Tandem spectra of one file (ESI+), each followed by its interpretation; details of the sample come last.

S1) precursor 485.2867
	85.1003(3)
	95.0871(3)
	98.9851(10)
	109.1011(3) C8H13+
	155.0109(14) C3H8O5P+
	173.0219(5)
	239.2339(4)
	247.0573(2)
	257.2473(2) C16H33O2+
	313.2732(100) C19H37O3+ (loss of C3H9O6P)
	314.2766(31)
	315.2775(3)
	449.2618(2) C22H42O7P+ (loss of 2 H2O)
Annotation: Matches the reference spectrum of LPG 16:0: C22H45O9P, ion [M+H]+. The spectrum gives chain length, not branching or attachment site. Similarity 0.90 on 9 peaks. tR 401 s.

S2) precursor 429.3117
	118.0656(2)
	132.0803(7) C9H10N+
	144.0820(6) C10H10N+
	146.0602(28) C9H8NO+
	147.0666(2)
	153.0177(3)
	159.0917(27) C10H11N2+
	160.0963(4)
	170.0611(5) C11H8NO+
	188.0701(100) C11H10NO2+
	189.0747(9)
	197.0770(2)
	205.0977(4) C11H13N2O2+
	206.0963(3)
	383.3044(2)
	386.2611(4)
	387.2697(3)
	412.2831(2)
Annotation: C26H41N2O3+; most likely C26H40N2O3 as [M+H]+. No structure assigned. Estimated probability 0.97. tR 472 s.
Candidates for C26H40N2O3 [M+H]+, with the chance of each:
- 3-(1H-indol-3-yl)-2-(pentadecanoylamino)propanoic acid, CCCCCCCCCCCCCCC(=O)NC(Cc1c[nH]c2ccccc12)C(=O)O (in silico) (0.12)
- other (0.88)

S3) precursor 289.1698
	93.0573(2)
	106.0653(3) C7H8N+ (*Nc1ccccc1C)
	180.0805(3) C13H10N+ (loss of C7H11N)
	182.0961(4) C13H12N+ (*c1ccc(Nc2ccccc2C)cc1)
	183.1021(7)
	197.1073(20) C13H13N2+ (*Nc1ccc(Nc2ccccc2C)cc1)
	198.1154(100)
	199.1185(17)
	289.1694(9) C20H21N2+ (precursor)
Annotation: Neutral formula C20H20N2 ([M+H]+); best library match DTPD, SMILES Cc1ccccc1Nc1ccc(Nc2ccccc2C)cc1. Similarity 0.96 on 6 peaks. tR 441 s.

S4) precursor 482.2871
	95.0864(10) C7H11+
	98.9842(27) H4O4P+
	117.0553(76) C5H9O3+
	133.0990(8)
	149.1320(7) C11H17+
	155.0115(100)
	173.0216(29)
	197.0207(44) C5H10O6P+
	216.0618(10) C5H15NO6P+
	231.2107(12) C17H27+
	249.2212(14) C17H29O+
	292.2647(9) C19H34NO+ (loss of C3H11O7P)
	310.2725(13) C19H36NO2+ (loss of C3H9O6P)
	323.2573(17) C20H35O3+ (loss of C2H10NO5P)
	324.1331(11)
	341.2675(37) C20H37O4+ (loss of C2H8NO4P)
	403.2231(14) C20H36O6P+ (loss of C2H9NO2)
	421.1683(10)
Annotation: Ion formula C22H45NO8P+; adduct and structure open. Estimated probability 1.00. tR 345 s.

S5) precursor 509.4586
	95.0856(21)
	107.0856(10)
	109.1018(14)
	121.1020(26) C9H13+
	123.1173(13) C9H15+
	125.0966(13) C8H13O+
	135.1176(34) C10H15+
	137.1333(12) C10H17+
	139.1122(15) C9H15O+
	149.1335(23) C11H17+
	153.1286(14) C10H17O+
	163.1488(14) C12H19+
	181.1605(13) C12H21O+
	219.2116(64) C16H27+
	237.2227(100) C16H29O+
	238.2262(13)
	255.2348(13) C16H31O2+
	473.4359(12)
Annotation: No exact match. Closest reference: *OC(CC=CCCCCCCCC(=O)O)CCCCCC with * = one 16:1 acyl chain ([M+H]+ 535.4721), shifted by -26.0157 (-C2H2). That gives C32H60O4 ([M+H]+). The link is tentative. tR 483 s.

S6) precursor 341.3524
	86.0976(40) C5H12N+
	95.0880(9)
	97.1035(7)
	103.1236(12) C5H15N2+
	109.1020(9) C8H13+
	110.9762(7)
	176.0842(7)
	179.0833(19)
	180.0919(11)
	191.1106(9)
	239.2359(24) C16H31O+ (loss of C5H14N2)
	240.2355(8)
	256.2645(21) C16H34NO+ (loss of C5H11N)
	257.2616(7) C15H33N2O+ (loss of C6H12)
	313.0710(8)
	324.3241(59) C21H42NO+ (loss of NH3)
	325.3246(22)
	341.3512(100)
Annotation: Ion formula C21H45N2O+; adduct and structure open. Estimated probability 0.91. tR 388 s.

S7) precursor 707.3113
	87.0428(3)
	105.0559(3)
	155.0706(100) C8H11O3+
	156.0744(14)
	173.0810(28) C8H13O4+
	174.0842(4)
	191.0907(5) C8H15O5+
	241.1068(24) C12H17O5+
	242.1125(6)
	259.1171(15) C12H19O6+
	260.1206(3)
	277.1274(7) C12H21O7+
	327.1430(5) C16H23O7+
	345.1543(12) C16H25O8+
	346.1595(3)
	363.1626(4)
	431.1929(5) C20H31O10+
	437.1941(6)
Annotation: C32H51O17+; most likely C32H50O17 as [M+H]+. No structure assigned. Estimated probability 0.94. tR 341 s.
Candidates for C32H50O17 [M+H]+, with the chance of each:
- CC(O)CC(=O)OC(C)CC(=O)OC(C)CC(=O)OC(C)CC(=O)OC(C)CC(=O)OC(C)CC(=O)OC(C)CC(=O)OC(C)CC(=O)O (in silico) (0.21)
- CCC(O)C(=O)OC(CC)C(=O)OC(CC)C(=O)OC(CC)C(=O)OC(CC)C(=O)OC(CC)C(=O)OC(CC)C(=O)OC(CC)C(=O)O (0.05)
- other (0.74)

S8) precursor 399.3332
	112.0879(14) C5H10N3+
	114.1034(6) C5H12N3+
	115.0873(9) C5H11N2O+
	116.0708(19) C5H10NO2+
	130.0976(11) C5H12N3O+
	158.0928(48) C6H12N3O2+
	159.0977(3)
	175.1193(40) C6H15N4O2+
	176.1220(4)
	242.2463(9) C15H32NO+ (loss of C6H11N3O2)
	294.2790(3) C19H36NO+ (loss of C2H7N3O2)
	296.2952(7) C19H38NO+ (loss of C2H5N3O2)
	339.3007(5) C20H39N2O2+ (loss of CH4N2O)
	340.2846(26) C20H38NO3+ (loss of CH5N3)
	341.2864(6)
	382.3071(14) C21H40N3O3+ (loss of NH3)
	383.3077(5)
	399.3328(100) C21H43N4O3+ (precursor)
Annotation: Ion formula C21H43N4O3+; adduct and structure open. Estimated probability 1.00. tR 358 s.

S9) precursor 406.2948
	62.9190(4)
	95.0860(3) C7H11+
	109.0997(6) C8H13+
	113.0010(4)
	113.0210(3)
	119.0506(11) C8H7O+
	123.0444(12) C7H7O2+
	133.0660(8)
	136.0759(100) C8H10NO+
	137.0801(11)
	147.0445(16) C9H7O2+
	165.0542(53) C9H9O3+
	165.0794(4)
	166.0594(3)
	169.0257(8)
	182.0812(35) C9H12NO3+
	183.0788(6) C13H11O+
	289.1791(4)
Annotation: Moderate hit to Tyr-C15:0, CCCCCCCCCCCCCCC(=O)NC(Cc1ccc(O)cc1)C(=O)O; C24H39NO4 as [M+H]+. The formula is firmer than the structure. The spectrum does not place double bonds or branches. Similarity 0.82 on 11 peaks. tR 436 s.

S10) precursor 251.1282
	103.0535(17) C8H7+ (loss of C6H12O4)
	105.0697(88) C8H9+ (loss of C6H10O4)
	106.0750(15)
	107.0538(12)
	107.0846(12) C8H11+ (loss of C6H8O4)
	109.0684(12)
	116.0587(14)
	119.0565(13)
	133.0644(100) C9H9O+ (loss of C5H10O3)
	134.0697(16)
	136.9794(12)
	137.0592(41) C8H9O2+ (loss of C6H10O2)
	176.0658(12)
	176.0895(17)
	192.1171(19)
	193.0605(15)
	193.1207(32) C12H17O2+ (loss of C2H2O2)
	225.0481(12)
Annotation: Ion formula C14H19O4+; adduct and structure open. Estimated probability 0.95. tR 400 s.

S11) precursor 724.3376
	87.0454(6) C4H7O2+
	155.0706(100) C8H11O3+
	156.0755(11)
	173.0810(35) C8H13O4+
	191.0894(9) C8H15O5+
	241.1056(28) C12H17O5+
	242.1091(8)
	259.1193(20) C12H19O6+
	277.1282(8) C12H21O7+
	281.1012(14) C14H17O6+
	345.1570(20)
	346.1543(6)
	367.1350(6)
	385.1431(6) C25H21O4+
	431.1869(8) C20H31O10+
	437.1945(11)
	449.2004(6) C20H33O11+
	453.1744(12)
Annotation: C32H54NO17+; most likely C32H50O17 as [M+NH4]+. No structure assigned. Estimated probability 0.93. tR 341 s.
Candidates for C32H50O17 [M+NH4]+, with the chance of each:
- CC(O)CC(=O)OC(C)CC(=O)OC(C)CC(=O)OC(C)CC(=O)OC(C)CC(=O)OC(C)CC(=O)OC(C)CC(=O)OC(C)CC(=O)O (in silico) (0.24)
- other (0.76)

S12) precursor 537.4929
	95.0879(25)
	97.1025(19) C7H13+
	109.1028(17) C8H13+
	121.1023(19) C9H13+
	135.1187(40) C10H15+
	137.1334(13) C10H17+
	139.1133(21) C9H15O+
	149.1349(30)
	153.1301(20)
	163.1496(28) C12H19+
	177.1651(30) C13H21+
	195.1770(14)
	233.2283(61) C17H29+
	251.2399(100) C17H31O+
	252.2424(16)
	497.2828(26)
	498.2892(13)
	501.4700(12) C34H61O2+ (loss of 2 H2O)
Annotation: Ion formula C34H65O4+; adduct and structure open. Estimated probability 1.00. tR 499 s.

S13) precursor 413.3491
	97.0777(6) C5H9N2+
	112.0875(16) C5H10N3+
	115.0880(7) C5H11N2O+
	116.0709(24) C5H10NO2+
	117.0722(8)
	119.0846(26)
	130.0974(6) C5H12N3O+
	133.0646(8)
	158.0928(40) C6H12N3O2+
	159.0959(7)
	175.1187(35) C6H15N4O2+
	256.2688(5)
	353.3184(5) C21H41N2O2+ (loss of CH4N2O)
	354.3002(24) C21H40NO3+ (loss of CH5N3)
	355.3021(5)
	396.3207(17) C22H42N3O3+ (loss of NH3)
	397.3201(6)
	413.3484(100) C22H45N4O3+ (precursor)
Annotation: Level 3: C22H44N4O3 | [M+H]+ | C16:0 N-Acyl Arginine or isomer | CCCCCCCCCCCCCCCC(=O)NC(CCCN=C(N)N)C(=O)O Branching and double-bond position are not determined by this spectrum. tR 379 s.

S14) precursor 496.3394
	98.9794(7)
	124.0354(6)
	133.0830(6)
	193.0995(7)
	215.1173(10)
	216.0746(11)
	222.1919(7)
	223.1589(7)
	324.3259(15) C21H42NO+ (loss of C3H9O6P)
	355.2627(7) C17H40O5P+ (loss of C7H11NO2)
	355.3203(100) C22H43O3+ (loss of C2H8NO4P)
	356.3239(46)
	357.3270(10)
	364.2432(7)
	377.0705(6)
	418.1516(7)
	435.2741(9)
	441.8544(7)
Annotation: LPE 19:0, C24H50NO7P, [M+H]+; lysophosphatidylethanolamine by its class-specific fragments. tR 441 s.

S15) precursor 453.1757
	98.9838(8)
	123.1199(5)
	134.0638(3)
	155.0107(14)
	195.0627(26) C8H12NaO4+
	196.0679(4)
	280.2623(8)
	281.0991(78)
	282.1020(9)
	283.1047(3)
	297.2410(11)
	298.2462(3)
	299.2467(4)
	308.9497(3)
	367.1357(43)
	368.1386(11)
	369.1411(3)
	453.1732(100) C20H30NaO10+ (precursor)
Annotation: C20H30NaO10+; most likely C20H30O10 as [M+Na]+. No structure assigned. Estimated probability 0.92. tR 351 s.
Candidates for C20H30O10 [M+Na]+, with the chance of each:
- CC1CC(=O)OC(C)CC(=O)OC(C)CC(=O)OC(C)CC(=O)OC(C)CC(=O)O1 (0.51)
- CCC1OC(=O)C(CC)OC(=O)C(CC)OC(=O)C(CC)OC(=O)C(CC)OC1=O (0.04)
- other (0.45)

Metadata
Source given for the study: environmental samples
Acquired on: maXis
Preparation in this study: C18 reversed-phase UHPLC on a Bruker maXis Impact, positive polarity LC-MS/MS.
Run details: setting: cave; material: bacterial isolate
Project: Cave Bacteria Metabolic Profiling
